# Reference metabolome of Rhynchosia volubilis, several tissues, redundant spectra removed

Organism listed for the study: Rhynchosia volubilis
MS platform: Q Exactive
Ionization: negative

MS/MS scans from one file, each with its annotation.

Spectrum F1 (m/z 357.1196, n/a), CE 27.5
m/z: 81.0347 ab: 3.8 label: C5H5O- / m/z: 111.0453 ab: 4.7 label: C6H7O2- / m/z: 125.0246 ab: 4.2 label: C6H5O3- / m/z: 151.0766 ab: 25.2 label: C9H11O2- / m/z: 195.0664 ab: 100.0 label: C10H11O4- / m/z: 196.0699 ab: 6.0
What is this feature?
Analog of Phloracetophenone 4'-O-glucoside (CC(=O)c1c(O)cc(OC2OC(CO)C(O)C(O)C2O)cc1O); mass difference +28.0313, +C2H4. Ion C16H21O9-, neutral C16H22O9. The link is tentative.

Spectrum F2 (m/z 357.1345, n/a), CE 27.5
m/z: 121.0298 ab: 8.1 label: C7H5O2- from *c1ccc(O)c(OC)c1 / m/z: 122.0379 ab: 3.6 / m/z: 136.0168 ab: 80.3 label: C7H4O3-• / m/z: 137.0213 ab: 3.3 / m/z: 151.0403 ab: 100.0 label: C8H7O3- / m/z: 152.0437 ab: 4.9 / m/z: 342.1112 ab: 4.1 / m/z: 357.1347 ab: 18.2 label: C20H21O6- precursor
Annotation?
pinoresinol, C20H22O6, [M-H]-, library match (level 2). SMILES COc1cc(C2OCC3C(c4ccc(O)c(OC)c4)OCC23)ccc1O Regioisomers cannot be ruled out by MS2. Belongs to Lignans, neolignans and related compounds / Furanoid lignans.

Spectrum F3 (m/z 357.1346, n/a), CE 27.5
m/z: 108.0821 ab: 3.5 / m/z: 121.0297 ab: 8.6 label: C7H5O2- from *c1ccc(O)c(OC)c1 / m/z: 122.0378 ab: 3.4 / m/z: 136.0168 ab: 79.1 label: C7H4O3-• / m/z: 151.0402 ab: 100.0 label: C8H7O3- / m/z: 152.0438 ab: 5.1 / m/z: 152.0716 ab: 3.2 / m/z: 342.1111 ab: 4.2 / m/z: 357.1345 ab: 17.8 label: C20H21O6- precursor
What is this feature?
[M-H]- of pinoresinol (C20H22O6); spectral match. COc1cc(C2OCC3C(c4ccc(O)c(OC)c4)OCC23)ccc1O A positional isomer or stereoisomer could give the same spectrum. Belongs to Furanoid lignans.

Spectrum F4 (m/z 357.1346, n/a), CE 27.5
m/z: 68.9983 ab: 3.5 label: C3HO2- / m/z: 99.0090 ab: 6.3 label: C4H3O3- / m/z: 117.0348 ab: 4.5 label: C8H5O- / m/z: 119.0504 ab: 10.0 label: C8H7O- / m/z: 121.0296 ab: 8.4 label: C7H5O2- / m/z: 158.0375 ab: 7.3 / m/z: 185.0244 ab: 12.2 / m/z: 186.0324 ab: 78.0 label: C11H6O3-• / m/z: 187.0365 ab: 7.3 / m/z: 192.9586 ab: 2.8 / m/z: 201.0560 ab: 54.5 label: C12H9O3- / m/z: 202.0597 ab: 4.7 / m/z: 233.0820 ab: 20.2 label: C13H13O4- / m/z: 245.0451 ab: 5.1 label: C13H9O5- / m/z: 310.0850 ab: 3.1 / m/z: 325.1075 ab: 12.3 / m/z: 326.1122 ab: 3.4 / m/z: 342.1122 ab: 2.9 / m/z: 357.1346 ab: 100.0 label: C20H21O6- precursor
What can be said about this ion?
Ion C20H21O6-, likely [M-H]- of C20H22O6; structure open.

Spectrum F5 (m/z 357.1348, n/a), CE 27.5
m/z: 65.0033 ab: 13.6 label: C4HO- / m/z: 69.0347 ab: 2.0 / m/z: 83.0141 ab: 3.1 label: C4H3O2- / m/z: 93.0346 ab: 4.6 label: C6H5O- / m/z: 119.0505 ab: 49.1 label: C8H7O- / m/z: 120.0538 ab: 2.8 / m/z: 121.0298 ab: 2.1 / m/z: 127.0767 ab: 4.1 label: C7H11O2- / m/z: 135.0451 ab: 2.0 / m/z: 143.0504 ab: 2.1 / m/z: 145.0297 ab: 2.8 label: C9H5O2- / m/z: 151.0768 ab: 10.5 label: C9H11O2- / m/z: 161.0610 ab: 3.4 / m/z: 169.0872 ab: 5.5 label: C9H13O3- / m/z: 185.0612 ab: 2.7 / m/z: 187.0403 ab: 8.0 label: C11H7O3- / m/z: 193.0872 ab: 7.6 label: C11H13O3- / m/z: 237.0769 ab: 41.4 label: C12H13O5- / m/z: 238.0799 ab: 3.1 / m/z: 251.0920 ab: 3.1 label: C13H15O5- / m/z: 313.1451 ab: 5.7 / m/z: 357.1346 ab: 100.0 label: C20H21O6- precursor
What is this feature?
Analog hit: 8-Prenylnaringenin | CC(C)=CCc1c(O)cc(O)c2c1OC(c1ccc(O)cc1)CC2=O | [M-H]- | delta +18.0106 | +H2O. That gives C20H21O6-. Most simply water added: a hydrated form, or a less dehydrated ion of the same compound, position undetermined. The formula is firmer than the structure.

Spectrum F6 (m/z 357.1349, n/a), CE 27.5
m/z: 105.0347 ab: 19.7 label: C7H5O- / m/z: 117.0348 ab: 5.2 label: C8H5O- / m/z: 119.0504 ab: 91.0 label: C8H7O- / m/z: 120.0538 ab: 5.2 / m/z: 121.0297 ab: 11.3 label: C7H5O2- / m/z: 135.0454 ab: 7.1 label: C8H7O2- / m/z: 149.0245 ab: 11.7 label: C8H5O3- / m/z: 161.0246 ab: 12.6 label: C9H5O3- / m/z: 167.0352 ab: 7.8 label: C8H7O4- / m/z: 237.0772 ab: 22.6 label: C12H13O5- / m/z: 255.0871 ab: 4.4 label: C12H15O6- / m/z: 269.0822 ab: 4.7 label: C16H13O4- / m/z: 281.0823 ab: 14.5 label: C17H13O4- / m/z: 357.1345 ab: 100.0 label: C20H21O6- precursor
Identity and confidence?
Composition C20H21O6-; not identified further.

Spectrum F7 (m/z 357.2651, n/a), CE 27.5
m/z: 59.0139 ab: 100.0 label: C2H3O2- / m/z: 121.0298 ab: 3.6 / m/z: 297.2438 ab: 32.5 label: C18H33O3- / m/z: 298.2466 ab: 3.9 / m/z: 315.2538 ab: 3.8 / m/z: 357.2651 ab: 22.8 label: C20H37O5- precursor
What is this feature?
Composition C20H37O5-; not identified further.

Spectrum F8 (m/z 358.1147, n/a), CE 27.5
m/z: 108.0821 ab: 100.0 label: C7H10N- / m/z: 109.0852 ab: 4.8 / m/z: 136.0168 ab: 7.6 / m/z: 137.0199 ab: 3.5 / m/z: 151.0403 ab: 8.6 label: C8H7O3- / m/z: 152.0452 ab: 6.5 / m/z: 152.0718 ab: 78.3 label: C8H10NO2- / m/z: 153.0750 ab: 3.8 / m/z: 161.0247 ab: 8.1 label: C9H5O3- / m/z: 166.0876 ab: 16.6 label: C9H12NO2- / m/z: 194.0822 ab: 9.4 label: C10H12NO3- / m/z: 196.0614 ab: 51.2 label: C9H10NO4- / m/z: 197.0653 ab: 3.9 / m/z: 238.0720 ab: 8.6 label: C11H12NO5- / m/z: 298.0926 ab: 4.2 / m/z: 329.1400 ab: 3.3
What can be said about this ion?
Ion C15H20NO9-, likely [M-H]- of C15H21NO9; structure open.

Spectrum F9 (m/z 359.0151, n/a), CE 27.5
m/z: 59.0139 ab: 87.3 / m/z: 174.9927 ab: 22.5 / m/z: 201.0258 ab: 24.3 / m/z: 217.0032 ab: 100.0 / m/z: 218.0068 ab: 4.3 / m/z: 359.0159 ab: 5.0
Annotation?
Unassigned.

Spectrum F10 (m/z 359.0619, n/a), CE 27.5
m/z: 83.0140 ab: 14.7 label: C4H3O2- / m/z: 85.0297 ab: 3.6 / m/z: 109.0296 ab: 7.5 label: C6H5O2- / m/z: 123.0091 ab: 5.1 / m/z: 125.0247 ab: 35.4 label: C6H5O3- / m/z: 138.0325 ab: 4.5 / m/z: 151.0039 ab: 14.4 / m/z: 153.0195 ab: 100.0 label: C7H5O4- / m/z: 154.0229 ab: 5.5 / m/z: 177.0198 ab: 3.7 / m/z: 178.9989 ab: 3.2 / m/z: 182.0220 ab: 4.1 / m/z: 197.0456 ab: 10.7 label: C9H9O5- / m/z: 315.0718 ab: 6.7 label: C13H15O9- / m/z: 359.0619 ab: 6.1 label: C14H15O11- precursor
What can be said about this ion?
Ion C14H15O11-, likely [M-H]- of C14H16O11; structure open. Likely class: Organooxygen compounds.
Chance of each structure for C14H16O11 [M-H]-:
  O=C(O)C(=O)c1c(O)cc(OC2OC(CO)C(O)C(O)C2O)cc1O (in silico), p=0.09
  O=C(O)C(=O)c1c(O)cc(O)cc1OC1OC(CO)C(O)C(O)C1O (in silico), p=0.04
  something else, p=0.87

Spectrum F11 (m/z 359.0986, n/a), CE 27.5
m/z: 95.0138 ab: 3.8 / m/z: 123.0090 ab: 44.0 / m/z: 138.0324 ab: 53.5 label: C7H6O3-• / m/z: 153.0560 ab: 18.5 label: C8H9O3- / m/z: 166.9986 ab: 12.5 / m/z: 182.0223 ab: 40.0 label: C8H6O5-• / m/z: 197.0456 ab: 100.0 label: C9H9O5- / m/z: 198.0487 ab: 5.5
Which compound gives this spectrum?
Ion C15H19O10-, likely [M-H]- of C15H20O10; structure open. Likely class: Tannins.

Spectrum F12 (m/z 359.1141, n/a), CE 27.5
m/z: 95.0139 ab: 7.9 label: C5H3O2- / m/z: 95.0504 ab: 7.6 label: C6H7O- / m/z: 119.0503 ab: 30.0 label: C8H7O- / m/z: 132.0582 ab: 22.3 label: C9H8O-• / m/z: 134.0373 ab: 7.7 / m/z: 139.0402 ab: 8.1 label: C7H7O3- / m/z: 143.0505 ab: 8.1 label: C10H7O- / m/z: 159.0454 ab: 50.3 label: C10H7O2- / m/z: 160.0530 ab: 8.1 / m/z: 169.0664 ab: 9.7 label: C12H9O- / m/z: 171.0455 ab: 19.6 label: C11H7O2- / m/z: 175.0766 ab: 86.5 label: C11H11O2- / m/z: 177.0556 ab: 8.4 label: C10H9O3- / m/z: 185.0611 ab: 14.6 label: C12H9O2- / m/z: 198.0689 ab: 18.5 label: C13H10O2-• / m/z: 213.0561 ab: 15.7 label: C13H9O3- / m/z: 214.0638 ab: 23.1 label: C13H10O3-• / m/z: 242.0584 ab: 18.3 label: C14H10O4-• / m/z: 257.0822 ab: 100.0 label: C15H13O4- / m/z: 258.0861 ab: 10.8 / m/z: 315.1237 ab: 19.7 label: C18H19O5- / m/z: 359.1138 ab: 15.4 label: C19H19O7- precursor
What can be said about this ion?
Ion C19H19O7-, likely [M-H]- of C19H20O7; structure open.
